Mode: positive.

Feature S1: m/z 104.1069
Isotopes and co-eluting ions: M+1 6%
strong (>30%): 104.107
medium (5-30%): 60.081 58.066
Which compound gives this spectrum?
C5H14NO, seen as [M]+; assigned to Choline, C[N+](C)(C)CCO. Likely class: Organonitrogen compounds. Confidence 0.93. Retention time: 51 s. Collision energy 40.
Possible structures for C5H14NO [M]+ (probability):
Choline, C[N+](C)(C)CCO: 93%
not listed: 7%
Peaks:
m/z 58.066 C3H8N+ dimethyliminium
m/z 60.081 C3H10N+ protonated trimethylamine
m/z 104.107 C5H14NO+ (precursor)

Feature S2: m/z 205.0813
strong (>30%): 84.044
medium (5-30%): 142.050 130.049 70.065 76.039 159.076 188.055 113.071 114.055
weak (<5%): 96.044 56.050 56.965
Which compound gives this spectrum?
Tentative: Glutamylglycine (C7H12N2O5, [M+H]+), NC(CCC(=O)NCC(=O)O)C(=O)O, or a close isomer. Retention time: 52 s. Collision energy 40.
Peaks:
m/z 56.050 C3H6N+
m/z 76.039 C2H6NO2+
m/z 84.044 C4H6NO+
m/z 96.044 C5H6NO+
m/z 114.055 C5H8NO2+
m/z 130.049 C5H8NO3+
m/z 142.050 C6H8NO3+
m/z 159.076 C6H11N2O3+
m/z 188.055 C7H10NO5+

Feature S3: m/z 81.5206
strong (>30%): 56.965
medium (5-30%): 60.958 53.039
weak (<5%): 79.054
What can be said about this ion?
Not annotated. Retention time: 55 s. Collision energy 40.

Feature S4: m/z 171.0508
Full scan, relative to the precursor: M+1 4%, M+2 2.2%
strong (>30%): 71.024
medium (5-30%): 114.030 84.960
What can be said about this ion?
C5H7N4O3+; most likely C5H6N4O3 as [M+H]+. No structure assigned. Confidence 0.86. Retention time: 56 s. Collision energy 40.
Peaks:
m/z 71.024 C2H3N2O+
m/z 114.030 C3H4N3O2+

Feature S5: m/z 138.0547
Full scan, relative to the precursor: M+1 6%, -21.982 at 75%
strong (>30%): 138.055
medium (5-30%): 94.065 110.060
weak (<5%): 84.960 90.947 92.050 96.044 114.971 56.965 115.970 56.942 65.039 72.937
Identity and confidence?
Ion formula C7H8NO2+; adduct and structure open. Likely class: Pyridines and derivatives. Confidence 1.00. Retention time: 57 s. Collision energy 40.
Peaks:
m/z 65.039 C5H5+
m/z 92.050 C6H6N+
m/z 94.065 C6H8N+
m/z 96.044 C5H6NO+
m/z 110.060 C6H8NO+
m/z 138.055 C7H8NO2+ (precursor)

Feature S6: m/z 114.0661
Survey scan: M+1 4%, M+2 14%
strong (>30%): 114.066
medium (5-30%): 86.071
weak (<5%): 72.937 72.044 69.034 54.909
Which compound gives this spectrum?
Ion formula C4H8N3O+; adduct and structure open. Possibly formed in the source. Confidence 1.00. Retention time: 59 s. Collision energy 40.
Peaks:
m/z 72.044 C3H6NO+
m/z 86.071 C3H8N3+
m/z 114.066 C4H8N3O+ (precursor)

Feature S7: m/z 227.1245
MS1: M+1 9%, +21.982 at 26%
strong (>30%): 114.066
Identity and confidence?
Ion formula C8H15N6O2+; adduct and structure open. Confidence 0.99. Retention time: 60 s. Collision energy 40.
Peaks:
m/z 114.066 C4H8N3O+

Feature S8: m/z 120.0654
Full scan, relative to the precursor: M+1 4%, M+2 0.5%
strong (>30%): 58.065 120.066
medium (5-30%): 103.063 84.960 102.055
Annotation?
Ion formula C4H10NO3+; adduct and structure open. Likely class: Carboxylic acids and derivatives. Confidence 1.00. Retention time: 62 s. Collision energy 40.
Possible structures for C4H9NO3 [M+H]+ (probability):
2-hydroxy-N,N-dimethyl-2-oxoethanamine oxide, C[N+](C)([O-])CC(=O)O (in silico): 7%
2-[hydroxy(methyl)amino]propanoic acid, CC(C(=O)O)N(C)O (in silico): 4%
not listed: 89%
Peaks:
m/z 58.065 C3H8N+
m/z 102.055 C4H8NO2+
m/z 120.066 C4H10NO3+ (precursor)

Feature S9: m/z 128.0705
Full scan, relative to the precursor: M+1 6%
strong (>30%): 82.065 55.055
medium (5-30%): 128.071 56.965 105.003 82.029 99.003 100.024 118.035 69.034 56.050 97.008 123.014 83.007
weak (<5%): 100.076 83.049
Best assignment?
Ion formula C6H10NO2+; adduct and structure open. Confidence 1.00. Retention time: 64 s. Collision energy 40.
Peaks:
m/z 55.055 C4H7+
m/z 56.050 C3H6N+
m/z 69.034 C4H5O+
m/z 82.029 C4H4NO+
m/z 82.065 C5H8N+
m/z 83.049 C5H7O+
m/z 100.076 C5H10NO+
m/z 128.071 C6H10NO2+ (precursor)

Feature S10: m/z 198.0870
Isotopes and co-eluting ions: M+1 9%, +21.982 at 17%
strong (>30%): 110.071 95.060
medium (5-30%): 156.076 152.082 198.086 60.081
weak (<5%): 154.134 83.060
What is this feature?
N-Acetylhistidine, C8H11N3O3, [M+H]+, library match (level 2). SMILES CC(=O)NC(Cc1cnc[nH]1)C(=O)O. Retention time: 67 s. Collision energy 40.
Peaks:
m/z 83.060 C4H7N2+ from *Cc1cnc[nH]1
m/z 95.060 C5H7N2+
m/z 110.071 C5H8N3+ histidine immonium
m/z 152.082 C7H10N3O+
m/z 156.076 C6H10N3O2+
m/z 198.086 C8H12N3O3+ (precursor)

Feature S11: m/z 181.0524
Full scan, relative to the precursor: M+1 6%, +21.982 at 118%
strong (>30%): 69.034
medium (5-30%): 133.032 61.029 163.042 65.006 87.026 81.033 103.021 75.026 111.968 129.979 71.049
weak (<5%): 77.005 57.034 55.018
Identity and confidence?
C6H13O4S+; most likely C6H12O4S as [M+H]+. No structure assigned. Confidence 0.85. Retention time: 67 s. Collision energy 40.
Possible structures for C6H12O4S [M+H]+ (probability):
C[S+]([O-])C=CC(O)C(O)CO (in silico): 7%
5-(hydroxymethyl)-3-methylsulfanyloxolane-2,4-diol, CSC1C(O)OC(CO)C1O: 4%
2-(hydroxymethyl)-4-methylsulfanyloxolane-3,4-diol, CSC1(O)COC(CO)C1O: 3%
not listed: 86%
Peaks:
m/z 55.018 C3H3O+
m/z 57.034 C3H5O+
m/z 61.029 C2H5O2+
m/z 65.006 CH5OS+
m/z 69.034 C4H5O+
m/z 71.049 C4H7O+
m/z 75.026 C3H7S+
m/z 77.005 C2H5OS+
m/z 81.033 C5H5O+
m/z 87.026 C4H7S+
m/z 103.021 C4H7OS+
m/z 133.032 C5H9O2S+
m/z 163.042 C6H11O3S+

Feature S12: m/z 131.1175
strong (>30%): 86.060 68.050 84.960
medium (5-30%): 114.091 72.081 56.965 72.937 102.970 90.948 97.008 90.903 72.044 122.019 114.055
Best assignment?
C6H15N2O+; most likely C6H14N2O as [M+H]+. No structure assigned. Confidence 0.91. Retention time: 68 s. Collision energy 40.
Possible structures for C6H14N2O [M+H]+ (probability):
N-acetylputrescine, CC(=O)NCCCCN: 28%
not listed: 72%
Peaks:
m/z 68.050 C4H6N+
m/z 72.044 C3H6NO+
m/z 72.081 C4H10N+
m/z 86.060 C4H8NO+
m/z 114.091 C6H12NO+

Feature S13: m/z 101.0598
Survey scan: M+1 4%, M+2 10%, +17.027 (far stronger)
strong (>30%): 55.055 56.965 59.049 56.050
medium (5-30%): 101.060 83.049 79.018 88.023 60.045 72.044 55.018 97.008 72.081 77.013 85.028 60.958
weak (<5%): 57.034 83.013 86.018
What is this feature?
C5H9O2+; most likely C5H8O2 as [M+H]+. No structure assigned. Confidence 0.93. Retention time: 69 s. Collision energy 40.
Possible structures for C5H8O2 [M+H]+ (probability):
5-valerolactone, O=C1CCCCO1: 46%
4-pentenoic acid, C=CCCC(=O)O: 5%
Gamma-Valerolactone, CC1CCC(=O)O1: 5%
Glutaraldehyde, O=CCCCC=O: 3%
not listed: 41%
Peaks:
m/z 55.018 C3H3O+
m/z 55.055 C4H7+
m/z 57.034 C3H5O+
m/z 59.049 C3H7O+
m/z 83.049 C5H7O+
m/z 85.028 C4H5O2+
m/z 101.060 C5H9O2+ (precursor)

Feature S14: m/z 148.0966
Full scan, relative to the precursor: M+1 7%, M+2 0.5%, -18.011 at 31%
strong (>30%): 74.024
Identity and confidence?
Ion formula C6H14NO3+; adduct and structure open. Confidence 1.00. Retention time: 73 s. Collision energy 40.
Peaks:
m/z 74.024 C2H4NO2+

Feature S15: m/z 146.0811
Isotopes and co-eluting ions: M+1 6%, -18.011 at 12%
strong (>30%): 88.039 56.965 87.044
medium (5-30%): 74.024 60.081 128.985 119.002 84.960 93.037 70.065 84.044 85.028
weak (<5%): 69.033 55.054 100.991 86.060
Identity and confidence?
Ion formula C6H12NO3+; adduct and structure open. Confidence 0.97. Retention time: 73 s. Collision energy 40.
Peaks:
m/z 55.054 C4H7+
m/z 60.081 C3H10N+
m/z 69.033 C4H5O+
m/z 70.065 C4H8N+
m/z 74.024 C2H4NO2+
m/z 84.044 C4H6NO+
m/z 85.028 C4H5O2+
m/z 86.060 C4H8NO+
m/z 87.044 C4H7O2+
m/z 88.039 C3H6NO2+

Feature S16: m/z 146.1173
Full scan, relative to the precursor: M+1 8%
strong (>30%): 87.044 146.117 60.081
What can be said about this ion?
Ion formula C7H16NO2+; adduct and structure open. Confidence 1.00. Retention time: 77 s. Collision energy 40.
Peaks:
m/z 60.081 C3H10N+
m/z 87.044 C4H7O2+
m/z 146.117 C7H16NO2+ (precursor)

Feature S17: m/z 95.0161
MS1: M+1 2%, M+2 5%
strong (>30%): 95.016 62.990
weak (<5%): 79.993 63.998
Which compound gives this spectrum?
Ion formula C2H7O2S+; adduct and structure open. Confidence 0.98. Retention time: 78 s. Collision energy 40.
Peaks:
m/z 62.990 CH3OS+
m/z 95.016 C2H7O2S+ (precursor)

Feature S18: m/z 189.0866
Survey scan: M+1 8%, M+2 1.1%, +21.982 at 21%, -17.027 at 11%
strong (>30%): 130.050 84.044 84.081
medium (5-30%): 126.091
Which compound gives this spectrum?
[M+H]+, C7H12N2O4, CC(O)=NC(CCC(=N)O)C(=O)O, Aceglutamide [level 2]. Retention time: 78 s. Collision energy 40.
Peaks:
m/z 84.044 C4H6NO+
m/z 84.081 C5H10N+
m/z 130.050 C5H8NO3+

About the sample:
Sample origin: Canis lupus familiaris
Acquired on: Thermo Q Exactive Orbitrap
Material: serum
Sample: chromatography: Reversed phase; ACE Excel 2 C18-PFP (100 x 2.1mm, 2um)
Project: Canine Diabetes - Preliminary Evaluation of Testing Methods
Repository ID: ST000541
